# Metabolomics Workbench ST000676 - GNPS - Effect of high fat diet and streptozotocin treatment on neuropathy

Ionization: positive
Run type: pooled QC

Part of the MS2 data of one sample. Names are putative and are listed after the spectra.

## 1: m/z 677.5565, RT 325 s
124.9961:1 166.0600:1 184.0744:24[C5H15NO4P+] 205.1590:1 473.2823:3 579.5508:1 677.5580:100[C37H78N2O6P+ precursor]
## 2: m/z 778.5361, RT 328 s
125.0014:1 184.0728:17[C5H15NO4P+] 223.0673:1 267.0005:1 268.0004:1 268.9987:1 281.0533:2 282.0560:1 283.0490:1 297.0827:1 299.0759:1 341.0230:1 342.0176:1 343.0029:1 343.0218:1 355.0727:3[C19H16O5P+] 356.0717:2 357.0642:3 371.1032:3[C20H20O5P+] 372.1054:2 373.1014:3 417.0408:1 429.0887:2 430.1029:1 431.0887:2 445.1108:1 446.1231:2 447.1040:1 447.1350:1 504.1257:1 505.1062:1 521.1440:1 743.1916:2 778.5367:100[C44H77NO8P+ precursor]
## 3: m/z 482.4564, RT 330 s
200.2003:2 200.2059:1 212.1246:2 252.2660:10 264.2697:72[C18H34N+] 282.2790:8[C18H36NO+] 423.3427:1 429.4048:2 434.4438:2 441.2950:8 441.3306:2 446.4372:8[C30H56NO+ (2 H2O lost)] 447.4242:2 464.3887:2 464.4470:100[C30H58NO2+ (H2O lost)] 465.4240:1 482.4577:22[C30H60NO3+ precursor]
## 4: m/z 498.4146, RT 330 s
109.0987:1 119.0803:2 137.0955:4 165.0909:63[C10H13O2+] 193.0856:20[C11H13O3+] 211.0964:25[C11H15O4+] 331.2589:2 347.2935:1 372.9767:3 463.3769:100[C29H51O4+ (H2O + NH3 lost)] 463.4468:2 481.3792:3 481.4064:2 481.4300:1 498.4139:54[C29H56NO5+ precursor]
## 5: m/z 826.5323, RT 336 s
621.4768:1 621.4957:1[C36H71NaO4P+] 643.4707:11 711.5801:1 711.6104:1 741.5424:1 767.4656:11[C43H69NaO8P+ (C3H9N lost)] 806.4960:1 809.5660:1 826.5316:100[C46H78NNaO8P+ precursor]
## 6: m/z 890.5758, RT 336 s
327.2894:5[C20H39O3+] 610.3245:4 613.5184:100[C40H69O4+] 808.5211:2 828.4681:2 828.5112:1 873.5467:25[C46H82O13P+ (NH3 lost)] 890.5690:27[C46H85NO13P+ precursor]
## 7: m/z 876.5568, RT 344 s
599.5013:1 691.6644:1 693.4862:13 817.4762:11[C47H71NaO8P+ (C3H9N lost)] 876.5507:100[C50H80NNaO8P+ precursor]
## 8: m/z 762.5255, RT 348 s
184.0737:6 577.5187:100[C37H69O4+ (C3H8NO6P lost)] 621.4864:4 703.5760:3 704.5776:31 762.5270:62[C40H77NO10P+ precursor]
## 9: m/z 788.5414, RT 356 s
265.2529:3 339.2898:3 352.2844:4 506.2848:1 524.2975:1 601.6064:2 603.5327:100[C39H71O4+ (C3H8NO6P lost)] 647.5023:22[C36H72O7P+ (C6H7NO3 lost)] 786.0201:1 788.5382:38[C42H79NO10P+ precursor]
## 10: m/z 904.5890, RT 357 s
341.3048:6[C21H41O3+] 627.5339:100[C41H71O4+] 887.5603:18[C47H84O13P+ (NH3 lost)] 904.5881:20[C47H87NO13P+ precursor]
## 11: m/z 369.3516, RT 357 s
81.0707:4[C6H9+] 93.0700:2[C7H9+] 95.0859:5[C7H11+] 105.0697:3[C8H9+] 107.0857:2[C8H11+] 109.1013:5[C8H13+] 119.0850:5[C9H11+] 121.1004:4[C9H13+] 123.1165:3[C9H15+] 133.1011:6[C10H13+] 135.1162:10[C10H15+] 145.1006:2[C11H13+] 147.1165:18[C11H15+] 149.1310:7 159.1160:2[C12H15+] 161.1319:19[C12H17+] 163.1475:3[C12H19+] 175.1474:9[C13H19+ (C14H26 lost)] 187.1482:2[C14H19+ (C13H26 lost)] 189.1633:5[C14H21+ (C13H24 lost)] 201.1625:4 203.1774:5 205.1948:2[C15H25+ (C12H20 lost)] 215.1787:6[C16H23+ (C11H22 lost)] 217.1939:3[C16H25+ (C11H20 lost)] 219.2094:3[C16H27+ (C11H18 lost)] 229.1936:4 233.2245:5 243.2104:7[C18H27+ (C9H18 lost)] 247.2403:3 257.2251:6[C19H29+ (C8H16 lost)] 259.2415:6[C19H31+ (C8H14 lost)] 273.2568:4[C20H33+ (C7H12 lost)] 287.2723:6[C21H35+ (C6H10 lost)] 313.2875:2[C23H37+ (C4H8 lost)] 369.3507:100[C27H45+ precursor]
## 12: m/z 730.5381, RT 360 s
86.0974:1 124.9998:3 184.0728:100[C5H15NO4P+] 185.0759:23 712.5800:8 728.2631:4

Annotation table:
1 (677.5565): Lipid: SM 32:0;O2 (C37H77N2O6P, [M+H]+).
2 (778.5361): phosphatidylcholine; PC 36:6; C44H76NO8P; [M+H]+.
3 (482.4564): Level 3: Cer 18:1;O2/12:0 | C30H59NO3 | [M+H]+.
4 (498.4146): Ion C29H56NO5+, likely [M+NH4]+ of C29H52O5; structure open.
5 (826.5323): Ion C46H78NNaO8P+, likely [M+Na]+ of C46H78NO8P; structure open. Likely class: Glycerophospholipids.
6 (890.5758): Fragments are those of a phosphatidylinositol. Mass fits PI 37:4, C46H81O13P, as [M+NH4]+.
7 (876.5568): Ion C50H80NNaO8P+, likely [M+Na]+ of C50H80NO8P; structure open. Likely class: Glycerophospholipids.
8 (762.5255): Lipid: PS 34:1 (C40H76NO10P, [M+H]+).
9 (788.5414): phosphatidylserine; PS 36:2; C42H78NO10P; [M+H]+.
10 (904.5890): Ion C47H87NO13P+, likely [M+NH4]+ of C47H83O13P; structure open. Likely class: Glycerophospholipids.
11 (369.3516): The ion is C27H45+. Likely class: Steroids and steroid derivatives.
12 (730.5381): Lipid: PC 32:2 (C40H76NO8P, [M+H]+). Sum composition; the individual chains are not resolved.
